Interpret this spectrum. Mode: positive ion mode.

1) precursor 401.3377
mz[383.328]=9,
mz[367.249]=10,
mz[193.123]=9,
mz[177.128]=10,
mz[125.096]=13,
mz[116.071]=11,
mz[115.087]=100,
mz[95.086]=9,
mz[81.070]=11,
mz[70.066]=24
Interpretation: Tentative composition C22H45N2O4+. (p = 0.61). Observed at 296 s.

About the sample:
Species: Homo sapiens
Acquired on: Q Exactive
This injection: clinical group: healthy; method: C18 positive ESI, Q Exactive; material: oral cavity; extract: ethanol-water (9:1)
Project: Amerindians UrbanizationGradient
